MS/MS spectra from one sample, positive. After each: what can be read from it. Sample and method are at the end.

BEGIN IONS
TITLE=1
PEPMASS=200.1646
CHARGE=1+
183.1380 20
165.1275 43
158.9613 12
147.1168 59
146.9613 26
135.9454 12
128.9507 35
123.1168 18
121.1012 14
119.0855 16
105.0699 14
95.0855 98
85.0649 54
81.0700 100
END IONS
Composition C11H22NO2+; not identified further. RT 520 s.
Annotated peaks: 81.0700 C6H9+ loss of C5H13NO2 | 85.0649 C5H9O+ loss of C6H13NO | 95.0855 C7H11+ loss of C4H11NO2 | 105.0699 C8H9+ loss of C3H13NO2 | 119.0855 C9H11+ loss of C2H11NO2 | 121.1012 C9H13+ loss of C2H9NO2 | 123.1168 C9H15+ loss of C2H7NO2 | 147.1168 C11H15+ loss of 2 H2O + NH3 | 165.1275 C11H17O+ loss of H2O + NH3 | 183.1380 C11H19O2+ loss of NH3

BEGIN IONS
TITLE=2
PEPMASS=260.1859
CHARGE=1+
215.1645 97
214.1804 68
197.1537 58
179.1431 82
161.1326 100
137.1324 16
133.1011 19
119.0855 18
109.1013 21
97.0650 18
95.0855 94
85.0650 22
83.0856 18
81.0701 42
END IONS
Composition C13H26NO4+; not identified further. RT 518 s.
Annotated peaks: 81.0701 C6H9+ loss of C7H17NO4 | 83.0856 C6H11+ loss of C7H15NO4 | 85.0650 C5H9O+ loss of C8H17NO3 | 95.0855 C7H11+ loss of C6H15NO4 | 97.0650 C6H9O+ loss of C7H17NO3 | 109.1013 C8H13+ loss of C5H13NO4 | 119.0855 C9H11+ loss of C4H15NO4 | 133.1011 C10H13+ loss of C3H13NO4 | 137.1324 C10H17+ loss of C3H9NO4 | 161.1326 C12H17+ loss of CH9NO4 | 179.1431 C12H19O+ loss of CH7NO3 | 197.1537 C12H21O2+ loss of CH5NO2 | 214.1804 C12H24NO2+ loss of CH2O2 | 215.1645 C12H23O3+ loss of CH3NO

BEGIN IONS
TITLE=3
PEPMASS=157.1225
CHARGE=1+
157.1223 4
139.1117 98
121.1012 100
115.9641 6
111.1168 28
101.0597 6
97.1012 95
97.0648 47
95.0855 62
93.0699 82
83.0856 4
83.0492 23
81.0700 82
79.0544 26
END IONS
Likely formula C9H16O2 ([M+H]+, ion C9H17O2+). RT 520 s.
Candidates for C9H16O2 [M+H]+, with the chance of each: Delta-nonalactone, CCCCC1CCCC(=O)O1, p=31% | -Nonanolactone, CCCCCC1CCC(=O)O1, p=10% | 3-Methyl-4-octanolide, CCCCC1OC(=O)CC1C, p=3% | other, p=56%
Annotated peaks: 79.0544 C6H7+ loss of C3H10O2 | 81.0700 C6H9+ loss of C3H8O2 | 83.0492 C5H7O+ loss of C4H10O | 93.0699 C7H9+ loss of C2H8O2 | 95.0855 C7H11+ loss of C2H6O2 | 97.0648 C6H9O+ loss of C3H8O | 97.1012 C7H13+ loss of C2H4O2 | 101.0597 C5H9O2+ loss of C4H8 | 111.1168 C8H15+ loss of CH2O2 | 121.1012 C9H13+ loss of 2 H2O | 139.1117 C9H15O+ loss of H2O | 157.1223 precursor

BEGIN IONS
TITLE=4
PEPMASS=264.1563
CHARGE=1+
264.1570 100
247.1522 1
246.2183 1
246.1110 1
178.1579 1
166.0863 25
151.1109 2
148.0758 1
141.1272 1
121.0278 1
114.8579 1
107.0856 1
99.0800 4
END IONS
Composition C13H23NNaO3+; not identified further. Another ion of the same compound would help confirm this. RT 518 s.
Annotated peaks: 99.0800 C6H11O+ loss of C7H12NNaO2 | 107.0856 C8H11+ loss of C5H12NNaO3 | 121.0278 C7H5O2+ loss of C6H18NNaO | 141.1272 C9H17O+ loss of C4H6NNaO2 | 151.1109 C10H15O+ loss of C3H8NNaO2 | 166.0863 C9H12NO2+ loss of C4H11NaO | 178.1579 C12H20N+ loss of CH3NaO3 | 264.1570 precursor

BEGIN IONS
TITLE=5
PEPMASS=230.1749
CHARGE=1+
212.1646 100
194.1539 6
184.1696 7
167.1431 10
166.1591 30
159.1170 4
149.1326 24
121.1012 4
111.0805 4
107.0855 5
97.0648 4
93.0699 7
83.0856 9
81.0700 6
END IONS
Likely formula C12H23NO3 ([M+H]+, ion C12H24NO3+). RT 521 s.
Candidates for C12H23NO3 [M+H]+, with the chance of each: 12-amino-12-oxododecanoic acid, NC(=O)CCCCCCCCCCC(=O)O (in silico), p=21% | other, p=79%
Annotated peaks: 81.0700 C6H9+ loss of C6H15NO3 | 83.0856 C6H11+ loss of C6H13NO3 | 93.0699 C7H9+ loss of C5H15NO3 | 107.0855 C8H11+ loss of C4H13NO3 | 121.1012 C9H13+ loss of C3H11NO3 | 149.1326 C11H17+ loss of CH7NO3 | 166.1591 C11H20N+ loss of CH2O2 + H2O | 167.1431 C11H19O+ loss of CH5NO2 | 184.1696 C11H22NO+ loss of CH2O2 | 194.1539 C12H20NO+ loss of 2 H2O | 212.1646 C12H22NO2+ loss of H2O

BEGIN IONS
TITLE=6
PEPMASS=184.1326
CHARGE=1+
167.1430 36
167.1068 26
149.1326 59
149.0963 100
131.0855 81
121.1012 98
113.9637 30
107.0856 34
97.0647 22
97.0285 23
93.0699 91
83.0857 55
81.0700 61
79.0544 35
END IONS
Composition C10H18NO2+; not identified further. RT 521 s.
Annotated peaks: 79.0544 C6H7+ loss of C4H11NO2 | 81.0700 C6H9+ loss of C4H9NO2 | 83.0857 C6H11+ loss of C4H7NO2 | 93.0699 C7H9+ loss of C3H9NO2 | 97.0285 C5H5O2+ loss of C5H13N | 97.0647 C6H9O+ loss of C4H9NO | 107.0856 C8H11+ loss of C2H7NO2 | 121.1012 C9H13+ loss of CH5NO2 | 131.0855 C10H11+ loss of 2 H2O + NH3 | 149.0963 C10H13O+ loss of H2O + NH3 | 167.1068 C10H15O2+ loss of NH3

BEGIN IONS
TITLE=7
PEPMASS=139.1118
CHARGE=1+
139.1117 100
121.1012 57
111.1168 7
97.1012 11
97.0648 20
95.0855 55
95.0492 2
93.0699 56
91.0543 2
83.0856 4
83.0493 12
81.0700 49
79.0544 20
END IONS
Composition C9H15O+; not identified further. RT 520 s.
Annotated peaks: 79.0544 C6H7+ loss of C3H8O | 81.0700 C6H9+ loss of C3H6O | 83.0493 C5H7O+ loss of C4H8 | 83.0856 C6H11+ loss of C3H4O | 93.0699 C7H9+ loss of C2H6O | 95.0855 C7H11+ loss of C2H4O | 97.0648 C6H9O+ loss of C3H6 | 97.1012 C7H13+ loss of C2H2O | 111.1168 C8H15+ loss of CO | 121.1012 C9H13+ loss of H2O | 139.1117 precursor

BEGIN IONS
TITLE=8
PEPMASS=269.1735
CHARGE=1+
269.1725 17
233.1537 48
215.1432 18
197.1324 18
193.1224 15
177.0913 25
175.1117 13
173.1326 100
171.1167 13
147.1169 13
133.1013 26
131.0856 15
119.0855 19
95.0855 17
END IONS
Likely formula C15H24O4 ([M+H]+, ion C15H25O4+). RT 523 s.
Annotated peaks: 95.0855 C7H11+ loss of C8H14O4 | 119.0855 C9H11+ loss of C6H14O4 | 131.0856 C10H11+ loss of C5H14O4 | 133.1013 C10H13+ loss of C5H12O4 | 147.1169 C11H15+ loss of C4H10O4 | 171.1167 C13H15+ loss of C2H10O4 | 173.1326 C13H17+ loss of C2H8O4 | 175.1117 C12H15O+ loss of C3H10O3 | 193.1224 C12H17O2+ loss of C3H8O2 | 197.1324 C15H17+ loss of H8O4 | 215.1432 C15H19O+ loss of 3 H2O | 233.1537 C15H21O2+ loss of 2 H2O | 269.1725 precursor
